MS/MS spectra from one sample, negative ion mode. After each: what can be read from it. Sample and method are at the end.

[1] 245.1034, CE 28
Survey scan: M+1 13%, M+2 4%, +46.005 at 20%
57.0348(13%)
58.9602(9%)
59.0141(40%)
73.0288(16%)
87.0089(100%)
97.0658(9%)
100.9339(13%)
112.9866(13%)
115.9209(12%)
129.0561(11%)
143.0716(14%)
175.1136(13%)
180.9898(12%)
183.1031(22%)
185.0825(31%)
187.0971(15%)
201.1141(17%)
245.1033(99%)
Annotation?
Ion formula C11H17O6-; adduct and structure open. Confidence 1.00. Observed at 3.6 min.
Peak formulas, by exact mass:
  245.1033 C11H17O6- precursor
  201.1141 C10H17O4-
  187.0971 C9H15O4-
  185.0825 C9H13O4-
  183.1031 C10H15O3-
  143.0716 C7H11O3-
  129.0561 C6H9O3-
  97.0658 C6H9O-
  87.0089 C3H3O3-
  73.0288 C3H5O2-
  59.0141 C2H3O2-
  57.0348 C3H5O-

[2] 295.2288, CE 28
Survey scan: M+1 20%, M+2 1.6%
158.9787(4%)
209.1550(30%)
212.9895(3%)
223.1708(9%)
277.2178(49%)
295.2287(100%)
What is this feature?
Ion formula C18H31O3-; adduct and structure open. Likely class: Fatty Acyls. Confidence 1.00. Observed at 3.6 min.
Peak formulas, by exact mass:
  295.2287 C18H31O3- precursor
  277.2178 C18H29O2-
  223.1708 C14H23O2-
  209.1550 C13H21O2-

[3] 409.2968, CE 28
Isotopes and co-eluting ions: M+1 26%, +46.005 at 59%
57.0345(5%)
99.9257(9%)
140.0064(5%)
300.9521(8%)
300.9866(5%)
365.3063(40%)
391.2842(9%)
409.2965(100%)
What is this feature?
Ion formula C24H41O5-; adduct and structure open. Confidence 0.95. Observed at 3.6 min.
Structure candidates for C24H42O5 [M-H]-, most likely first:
  12% CC(C(=O)O)C1CCC(C)(CCC2(C)C(C)CCC3C(C)(C)CCCC32O)OO1
  3% CCCCC(CC)CC1(C(=O)O)CC2OC2CC1(CC(CC)CCCC)C(=O)O
  3% CC(C(=O)O)C1CCC(C)(CCC2(O)C(C)CCC3C(C)(C)CCCC32C)OO1
  82% not listed
Peak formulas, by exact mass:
  409.2965 C24H41O5- precursor
  391.2842 C24H39O4-
  365.3063 C23H41O3-
  57.0345 C3H5O-

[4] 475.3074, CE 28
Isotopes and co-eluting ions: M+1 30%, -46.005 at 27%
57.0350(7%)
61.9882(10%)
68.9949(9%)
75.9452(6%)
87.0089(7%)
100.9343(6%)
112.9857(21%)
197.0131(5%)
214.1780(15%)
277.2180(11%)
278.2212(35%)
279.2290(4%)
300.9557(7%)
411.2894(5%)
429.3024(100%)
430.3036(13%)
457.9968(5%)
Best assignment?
Ion formula C28H43O6-; adduct and structure open. Confidence 0.93. Observed at 3.5 min.
Peak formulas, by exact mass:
  429.3024 C27H41O4-
  411.2894 C27H39O3-
  277.2180 C18H29O2-
  87.0089 C3H3O3-
  57.0350 C3H5O-

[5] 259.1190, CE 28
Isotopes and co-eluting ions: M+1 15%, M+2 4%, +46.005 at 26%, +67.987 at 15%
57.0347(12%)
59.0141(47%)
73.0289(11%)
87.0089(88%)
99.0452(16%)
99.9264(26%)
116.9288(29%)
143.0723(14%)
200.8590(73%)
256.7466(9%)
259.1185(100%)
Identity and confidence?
Ion formula C12H19O6-; adduct and structure open. Confidence 0.96. Observed at 3.7 min.
Peak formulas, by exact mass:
  259.1185 C12H19O6- precursor
  143.0723 C7H11O3-
  99.0452 C5H7O2-
  87.0089 C3H3O3-
  73.0289 C3H5O2-
  59.0141 C2H3O2-
  57.0347 C3H5O-

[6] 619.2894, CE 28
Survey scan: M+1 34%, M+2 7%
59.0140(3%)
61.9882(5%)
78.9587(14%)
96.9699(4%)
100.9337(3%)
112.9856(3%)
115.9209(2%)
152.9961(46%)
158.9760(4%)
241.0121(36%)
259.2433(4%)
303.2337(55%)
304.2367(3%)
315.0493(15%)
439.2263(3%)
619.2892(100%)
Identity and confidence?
lysophosphatidylinositol; LPI 20:4; C29H49O12P; [M-H]-. Observed at 3.7 min.
Peak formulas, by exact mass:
  619.2892 C29H48O12P- precursor
  439.2263 C23H36O6P-
  315.0493 C9H16O10P-
  303.2337 C20H31O2-
  259.2433 C19H31-
  241.0121 C6H10O8P-
  152.9961 C3H6O5P-
  96.9699 H2O4P-
  78.9587 O3P-
  59.0140 C2H3O2-

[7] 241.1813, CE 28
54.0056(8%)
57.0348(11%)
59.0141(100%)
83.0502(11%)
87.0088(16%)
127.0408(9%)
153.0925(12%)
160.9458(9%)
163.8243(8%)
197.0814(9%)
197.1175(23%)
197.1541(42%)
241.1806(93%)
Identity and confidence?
Ion formula C14H25O3-; adduct and structure open. Confidence 0.96. Observed at 3.5 min.
Structure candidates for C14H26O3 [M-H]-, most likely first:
  34% Menthyl (R,S)-3-hydroxybutyrate, CC(O)CC(=O)OC1CC(C)CCC1C(C)C
  66% not listed
Peak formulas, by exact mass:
  241.1806 C14H25O3- precursor
  197.1541 C12H21O2-
  153.0925 C9H13O2-
  127.0408 C6H7O3-
  87.0088 C3H3O3-
  83.0502 C5H7O-
  59.0141 C2H3O2-
  57.0348 C3H5O-

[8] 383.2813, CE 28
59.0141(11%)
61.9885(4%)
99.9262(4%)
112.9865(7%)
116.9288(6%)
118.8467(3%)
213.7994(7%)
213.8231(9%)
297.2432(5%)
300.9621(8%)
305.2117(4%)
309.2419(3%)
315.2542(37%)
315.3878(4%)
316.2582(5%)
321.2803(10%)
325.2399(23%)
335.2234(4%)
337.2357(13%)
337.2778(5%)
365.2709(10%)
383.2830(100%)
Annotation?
Ion formula C22H39O5-; adduct and structure open. Confidence 0.98. Observed at 3.5 min.
Peak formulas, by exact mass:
  383.2830 C22H39O5- precursor
  365.2709 C22H37O4-
  335.2234 C20H31O4-
  325.2399 C19H33O4-
  321.2803 C21H37O2-
  315.2542 C18H35O4-
  305.2117 C19H29O3-
  297.2432 C18H33O3-
  59.0141 C2H3O2-

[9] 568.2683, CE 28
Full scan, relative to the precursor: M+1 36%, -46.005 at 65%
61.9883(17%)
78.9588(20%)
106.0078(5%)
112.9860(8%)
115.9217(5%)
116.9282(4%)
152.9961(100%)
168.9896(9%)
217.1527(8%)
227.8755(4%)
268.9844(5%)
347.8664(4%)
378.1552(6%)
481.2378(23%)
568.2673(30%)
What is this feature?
Ion formula C28H43NO9P-; adduct and structure open. Likely class: Glycerophospholipids. Confidence 1.00. Observed at 3.7 min.
Peak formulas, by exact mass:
  568.2673 C28H43NO9P- precursor
  481.2378 C25H38O7P-
  152.9961 C3H6O5P-
  78.9588 O3P-

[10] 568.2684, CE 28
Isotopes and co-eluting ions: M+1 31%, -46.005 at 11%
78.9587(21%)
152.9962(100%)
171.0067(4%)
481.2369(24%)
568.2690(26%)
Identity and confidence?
Ion formula C28H43NO9P-; adduct and structure open. Likely class: Glycerophospholipids. Confidence 1.00. Observed at 3.5 min.
Peak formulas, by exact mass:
  568.2690 C28H43NO9P- precursor
  481.2369 C25H38O7P-
  171.0067 C3H8O6P-
  152.9962 C3H6O5P-
  78.9587 O3P-

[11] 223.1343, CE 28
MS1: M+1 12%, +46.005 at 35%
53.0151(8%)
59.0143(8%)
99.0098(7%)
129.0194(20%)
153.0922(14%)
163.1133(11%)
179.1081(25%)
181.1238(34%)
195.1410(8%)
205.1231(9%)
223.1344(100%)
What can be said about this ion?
Ion formula C13H19O3-; adduct and structure open. Confidence 1.00. Observed at 3.6 min.
Peak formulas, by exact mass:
  223.1344 C13H19O3- precursor
  205.1231 C13H17O2-
  181.1238 C11H17O2-
  179.1081 C11H15O2-
  163.1133 C11H15O-
  153.0922 C9H13O2-
  99.0098 C4H3O3-
  59.0143 C2H3O2-

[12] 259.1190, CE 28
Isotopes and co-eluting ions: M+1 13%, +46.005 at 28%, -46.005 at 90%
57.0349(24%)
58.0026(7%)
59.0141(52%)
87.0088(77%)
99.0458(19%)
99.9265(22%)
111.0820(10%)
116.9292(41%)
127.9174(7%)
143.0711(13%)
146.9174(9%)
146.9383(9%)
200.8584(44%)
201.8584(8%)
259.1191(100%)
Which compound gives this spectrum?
Ion formula C12H19O6-; adduct and structure open. Confidence 0.96. Observed at 3.6 min.
Peak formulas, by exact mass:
  259.1191 C12H19O6- precursor
  143.0711 C7H11O3-
  111.0820 C7H11O-
  99.0458 C5H7O2-
  87.0088 C3H3O3-
  59.0141 C2H3O2-
  57.0349 C3H5O-

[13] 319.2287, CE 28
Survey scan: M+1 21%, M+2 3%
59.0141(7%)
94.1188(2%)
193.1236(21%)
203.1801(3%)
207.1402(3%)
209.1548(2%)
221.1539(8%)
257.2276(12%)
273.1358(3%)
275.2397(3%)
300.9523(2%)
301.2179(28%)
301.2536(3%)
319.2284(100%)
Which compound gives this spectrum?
Ion formula C20H31O3-; adduct and structure open. Likely class: Fatty Acyls. Confidence 1.00. Observed at 3.7 min.
Peak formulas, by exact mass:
  319.2284 C20H31O3- precursor
  301.2179 C20H29O2-
  275.2397 C19H31O-
  257.2276 C19H29-
  209.1548 C13H21O2-
  207.1402 C13H19O2-
  203.1801 C15H23-
  193.1236 C12H17O2-
  59.0141 C2H3O2-

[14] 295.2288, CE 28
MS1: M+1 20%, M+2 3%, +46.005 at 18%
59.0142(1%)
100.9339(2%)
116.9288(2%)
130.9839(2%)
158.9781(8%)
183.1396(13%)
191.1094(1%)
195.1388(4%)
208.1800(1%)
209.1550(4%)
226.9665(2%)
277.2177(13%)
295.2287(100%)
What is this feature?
Ion formula C18H31O3-; adduct and structure open. Likely class: Fatty Acyls. Confidence 1.00. Observed at 3.7 min.
Peak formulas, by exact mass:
  295.2287 C18H31O3- precursor
  277.2177 C18H29O2-
  209.1550 C13H21O2-
  195.1388 C12H19O2-
  183.1396 C11H19O2-
  59.0142 C2H3O2-

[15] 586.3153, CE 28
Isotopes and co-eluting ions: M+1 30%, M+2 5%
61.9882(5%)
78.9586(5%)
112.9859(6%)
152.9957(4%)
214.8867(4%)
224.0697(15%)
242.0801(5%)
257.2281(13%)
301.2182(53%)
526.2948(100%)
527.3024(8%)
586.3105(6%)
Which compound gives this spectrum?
lysophosphatidylcholine; LPC 20:5; C28H48NO7P; [M+HCOO]-. Observed at 3.5 min.
Peak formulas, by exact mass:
  586.3105 C29H49NO9P- precursor
  526.2948 C27H45NO7P-
  301.2182 C20H29O2-
  257.2281 C19H29-
  242.0801 C7H17NO6P-
  224.0697 C7H15NO5P-
  152.9957 C3H6O5P-
  78.9586 O3P-

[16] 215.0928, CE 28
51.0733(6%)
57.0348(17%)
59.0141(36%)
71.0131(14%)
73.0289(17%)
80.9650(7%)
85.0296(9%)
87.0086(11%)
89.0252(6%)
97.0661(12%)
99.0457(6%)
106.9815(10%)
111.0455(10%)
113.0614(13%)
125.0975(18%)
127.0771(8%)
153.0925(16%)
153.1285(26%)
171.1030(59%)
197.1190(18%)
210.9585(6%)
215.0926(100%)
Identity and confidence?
Ion formula C10H15O5-; adduct and structure open. Confidence 1.00. Observed at 3.5 min.
Peak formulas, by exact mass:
  215.0926 C10H15O5- precursor
  171.1030 C9H15O3-
  153.0925 C9H13O2-
  127.0771 C7H11O2-
  125.0975 C8H13O-
  113.0614 C6H9O2-
  111.0455 C6H7O2-
  99.0457 C5H7O2-
  97.0661 C6H9O-
  89.0252 C3H5O3-
  87.0086 C3H3O3-
  85.0296 C4H5O2-
  73.0289 C3H5O2-
  71.0131 C3H3O2-
  59.0141 C2H3O2-
  57.0348 C3H5O-

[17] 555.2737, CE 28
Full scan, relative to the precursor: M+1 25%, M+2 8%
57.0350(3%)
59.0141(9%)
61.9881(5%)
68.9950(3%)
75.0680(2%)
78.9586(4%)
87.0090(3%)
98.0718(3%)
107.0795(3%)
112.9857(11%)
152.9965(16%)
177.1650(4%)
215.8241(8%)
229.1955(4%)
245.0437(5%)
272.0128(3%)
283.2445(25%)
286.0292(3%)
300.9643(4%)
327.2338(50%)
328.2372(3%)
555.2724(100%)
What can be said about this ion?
LPG 22:6, C28H45O9P, [M-H]-; lysophosphatidylglycerol by its class-specific fragments. Observed at 3.6 min.
Peak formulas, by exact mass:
  555.2724 C28H44O9P- precursor
  327.2338 C22H31O2-
  283.2445 C21H31-
  245.0437 C6H14O8P-
  229.1955 C17H25-
  177.1650 C13H21-
  152.9965 C3H6O5P-
  87.0090 C3H3O3-
  78.9586 O3P-
  59.0141 C2H3O2-
  57.0350 C3H5O-

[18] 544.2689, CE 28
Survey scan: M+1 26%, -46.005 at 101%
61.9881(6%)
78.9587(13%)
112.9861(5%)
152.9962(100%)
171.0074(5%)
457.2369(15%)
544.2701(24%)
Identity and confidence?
Ion formula C26H43NO9P-; adduct and structure open. Likely class: Glycerophospholipids. Confidence 1.00. Observed at 3.6 min.
Peak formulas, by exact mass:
  544.2701 C26H43NO9P- precursor
  457.2369 C23H38O7P-
  171.0074 C3H8O6P-
  152.9962 C3H6O5P-
  78.9587 O3P-

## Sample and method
Sample origin: Mus musculus
Mass spectrometer: Thermo Q Exactive HF hybrid Orbitrap
Study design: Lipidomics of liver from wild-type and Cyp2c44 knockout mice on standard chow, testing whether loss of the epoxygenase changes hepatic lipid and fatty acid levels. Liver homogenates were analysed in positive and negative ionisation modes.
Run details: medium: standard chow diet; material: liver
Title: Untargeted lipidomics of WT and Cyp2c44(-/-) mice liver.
